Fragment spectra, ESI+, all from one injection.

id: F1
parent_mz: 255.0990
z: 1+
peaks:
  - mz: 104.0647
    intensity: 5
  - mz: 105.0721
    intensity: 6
    assignment: "C8H9+"
  - mz: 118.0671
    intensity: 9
    assignment: "C8H8N+"
  - mz: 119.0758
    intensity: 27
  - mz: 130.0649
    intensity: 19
    assignment: "C9H8N+"
  - mz: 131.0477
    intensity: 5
    assignment: "C4H7N2O3+"
  - mz: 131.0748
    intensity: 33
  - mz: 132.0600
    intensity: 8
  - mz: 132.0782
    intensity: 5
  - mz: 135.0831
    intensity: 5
    assignment: "C9H11O+"
  - mz: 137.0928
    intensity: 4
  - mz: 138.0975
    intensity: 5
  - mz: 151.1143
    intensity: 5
    assignment: "C10H15O+"
  - mz: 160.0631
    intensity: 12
    assignment: "C6H10NO4+"
  - mz: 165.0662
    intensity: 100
    assignment: "C8H9N2O2+"
  - mz: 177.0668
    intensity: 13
    assignment: "C9H9N2O2+"
  - mz: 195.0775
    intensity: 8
    assignment: "C9H11N2O3+"
  - mz: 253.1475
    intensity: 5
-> Composition C11H15N2O5+; not identified further. Class: Benzene and substituted derivatives. Retention 1.3 min.

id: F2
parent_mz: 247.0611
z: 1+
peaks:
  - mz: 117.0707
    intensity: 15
    assignment: "C9H9+"
  - mz: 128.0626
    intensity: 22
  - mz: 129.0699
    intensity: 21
    assignment: "C10H9+"
  - mz: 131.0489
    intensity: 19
    assignment: "C9H7O+"
  - mz: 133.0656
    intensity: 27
    assignment: "C9H9O+"
  - mz: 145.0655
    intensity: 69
    assignment: "C10H9O+"
  - mz: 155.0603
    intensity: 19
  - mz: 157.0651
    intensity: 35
    assignment: "C11H9O+"
  - mz: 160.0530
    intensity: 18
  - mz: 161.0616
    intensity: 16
    assignment: "C10H9O2+"
  - mz: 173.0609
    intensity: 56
    assignment: "C11H9O2+"
  - mz: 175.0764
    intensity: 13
    assignment: "C11H11O2+"
  - mz: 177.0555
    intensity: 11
    assignment: "C10H9O3+"
  - mz: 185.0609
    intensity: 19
    assignment: "C12H9O2+"
  - mz: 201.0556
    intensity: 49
    assignment: "C12H9O3+"
  - mz: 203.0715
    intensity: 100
    assignment: "C12H11O3+"
  - mz: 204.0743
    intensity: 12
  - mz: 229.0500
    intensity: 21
    assignment: "C13H9O4+"
-> Likely formula C13H10O5 ([M+H]+, ion C13H11O5+). Retention 2.5 min.

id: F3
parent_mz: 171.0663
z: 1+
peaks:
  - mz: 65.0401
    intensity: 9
    assignment: "C5H5+"
  - mz: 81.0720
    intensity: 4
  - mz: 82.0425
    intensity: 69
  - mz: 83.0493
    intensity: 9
    assignment: "C5H7O+"
  - mz: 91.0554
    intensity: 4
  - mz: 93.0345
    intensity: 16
    assignment: "C6H5O+"
  - mz: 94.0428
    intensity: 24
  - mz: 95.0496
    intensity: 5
    assignment: "C6H7O+"
  - mz: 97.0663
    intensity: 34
    assignment: "C6H9O+"
  - mz: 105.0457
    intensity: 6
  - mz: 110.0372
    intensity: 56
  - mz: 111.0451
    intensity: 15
    assignment: "C6H7O2+"
  - mz: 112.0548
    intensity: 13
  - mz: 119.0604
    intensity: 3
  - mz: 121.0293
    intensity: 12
    assignment: "C7H5O2+"
  - mz: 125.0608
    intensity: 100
    assignment: "C7H9O2+"
  - mz: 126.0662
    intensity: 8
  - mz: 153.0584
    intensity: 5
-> Likely formula C8H10O4 ([M+H]+, ion C8H11O4+). Retention 2.5 min.
Structure candidates for C8H10O4 [M+H]+, most likely first: Penicillic acid, C=C(C)C(=O)C(=CC(=O)O)OC, p=0.47; 5-hydroxy-4-methoxy-5-prop-1-en-2-ylfuran-2-one, C=C(C)C1(O)OC(=O)C=C1OC, p=0.08; Aspersclerotiorone G, C=C(OC)C1(O)OC(=O)C=C1C, p=0.06; 3-methoxy-6,6-dimethylpyran-2,5-dione, COC1=CC(=O)C(C)(C)OC1=O, p=0.05; none of these, p=0.34

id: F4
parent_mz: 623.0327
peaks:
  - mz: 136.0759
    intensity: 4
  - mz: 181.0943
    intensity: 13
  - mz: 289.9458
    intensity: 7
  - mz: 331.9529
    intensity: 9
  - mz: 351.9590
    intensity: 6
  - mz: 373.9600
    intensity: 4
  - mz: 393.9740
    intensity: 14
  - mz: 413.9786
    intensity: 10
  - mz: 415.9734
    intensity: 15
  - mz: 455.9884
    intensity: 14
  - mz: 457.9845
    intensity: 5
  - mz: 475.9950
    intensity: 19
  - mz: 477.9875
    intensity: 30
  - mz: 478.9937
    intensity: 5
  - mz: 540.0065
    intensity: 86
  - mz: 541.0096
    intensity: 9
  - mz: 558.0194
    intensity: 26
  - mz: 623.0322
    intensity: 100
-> Not annotated. Retention 2.6 min.

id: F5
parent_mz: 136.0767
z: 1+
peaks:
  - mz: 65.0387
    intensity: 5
    assignment: "C5H5+"
  - mz: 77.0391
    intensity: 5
    assignment: "C6H5+"
  - mz: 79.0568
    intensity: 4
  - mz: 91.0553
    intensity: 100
    assignment: "C7H7+"
  - mz: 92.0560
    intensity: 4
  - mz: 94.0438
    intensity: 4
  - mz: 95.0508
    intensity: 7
    assignment: "C6H7O+"
  - mz: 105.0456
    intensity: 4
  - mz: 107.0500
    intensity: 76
    assignment: "C7H7O+"
  - mz: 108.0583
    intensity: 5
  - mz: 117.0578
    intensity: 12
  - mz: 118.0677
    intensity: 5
    assignment: "C8H8N+"
  - mz: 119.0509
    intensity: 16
    assignment: "C8H7O+"
  - mz: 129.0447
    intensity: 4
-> Composition C8H10NO+; not identified further. Retention 2.6 min.

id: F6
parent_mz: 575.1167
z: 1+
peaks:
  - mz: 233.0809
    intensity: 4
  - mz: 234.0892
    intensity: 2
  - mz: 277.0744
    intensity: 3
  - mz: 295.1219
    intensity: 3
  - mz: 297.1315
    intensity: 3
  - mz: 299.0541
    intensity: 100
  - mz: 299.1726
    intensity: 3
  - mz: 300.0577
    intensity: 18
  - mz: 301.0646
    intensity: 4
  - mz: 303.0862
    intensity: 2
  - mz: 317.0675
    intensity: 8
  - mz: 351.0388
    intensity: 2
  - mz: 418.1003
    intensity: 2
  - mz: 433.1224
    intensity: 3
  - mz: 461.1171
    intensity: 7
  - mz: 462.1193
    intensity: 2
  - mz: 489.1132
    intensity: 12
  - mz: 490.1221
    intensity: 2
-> Likely formula C14H12O6 ([2M+Na]+, ion C28H24NaO12+). This ion alone may not settle the call. Retention 2.7 min.

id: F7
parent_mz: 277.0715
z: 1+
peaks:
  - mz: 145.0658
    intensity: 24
    assignment: "C10H9O+"
  - mz: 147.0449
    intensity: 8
    assignment: "C9H7O2+"
  - mz: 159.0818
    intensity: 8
    assignment: "C11H11O+"
  - mz: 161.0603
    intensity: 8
    assignment: "C10H9O2+"
  - mz: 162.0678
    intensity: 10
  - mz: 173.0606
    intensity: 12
    assignment: "C11H9O2+"
  - mz: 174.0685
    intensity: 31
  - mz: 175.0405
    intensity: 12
    assignment: "C10H7O3+"
  - mz: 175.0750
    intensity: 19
    assignment: "C11H11O2+"
  - mz: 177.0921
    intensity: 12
    assignment: "C11H13O2+"
  - mz: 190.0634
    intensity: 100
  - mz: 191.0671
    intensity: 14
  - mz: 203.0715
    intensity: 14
    assignment: "C12H11O3+"
  - mz: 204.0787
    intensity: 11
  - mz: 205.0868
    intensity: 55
    assignment: "C12H13O3+"
  - mz: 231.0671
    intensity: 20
    assignment: "C13H11O4+"
  - mz: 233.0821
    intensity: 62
    assignment: "C13H13O4+"
  - mz: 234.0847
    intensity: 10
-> Level 2: C14H12O6 | [M+H]+ | COc1cc(O)c2c(c1)C1(OC2=O)C(=O)C(=O)CC1C. Retention 2.8 min.

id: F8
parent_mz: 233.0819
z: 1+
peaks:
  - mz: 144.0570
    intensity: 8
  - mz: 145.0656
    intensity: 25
    assignment: "C10H9O+"
  - mz: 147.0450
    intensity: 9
    assignment: "C9H7O2+"
  - mz: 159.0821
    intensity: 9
    assignment: "C11H11O+"
  - mz: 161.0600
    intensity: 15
    assignment: "C10H9O2+"
  - mz: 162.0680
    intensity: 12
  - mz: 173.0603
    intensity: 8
    assignment: "C11H9O2+"
  - mz: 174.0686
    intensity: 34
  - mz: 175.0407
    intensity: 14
    assignment: "C10H7O3+"
  - mz: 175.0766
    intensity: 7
    assignment: "C11H11O2+"
  - mz: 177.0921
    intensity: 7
    assignment: "C11H13O2+"
  - mz: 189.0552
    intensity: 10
    assignment: "C11H9O3+"
  - mz: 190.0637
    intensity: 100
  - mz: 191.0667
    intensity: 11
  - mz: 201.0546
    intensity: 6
    assignment: "C12H9O3+"
  - mz: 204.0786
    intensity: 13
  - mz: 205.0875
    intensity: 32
    assignment: "C12H13O3+"
  - mz: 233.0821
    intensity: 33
    assignment: "C13H13O4+ precursor"
-> Composition C13H13O4+; not identified further. Possibly an in-source product of F7. Retention 2.8 min.

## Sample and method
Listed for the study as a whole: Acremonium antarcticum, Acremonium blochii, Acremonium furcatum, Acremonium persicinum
Acquired on: impact HD
Preparation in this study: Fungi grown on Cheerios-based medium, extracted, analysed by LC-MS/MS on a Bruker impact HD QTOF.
Medium: Cheerios-based medium
Method: LC-MS/MS, Bruker impact HD
Dataset: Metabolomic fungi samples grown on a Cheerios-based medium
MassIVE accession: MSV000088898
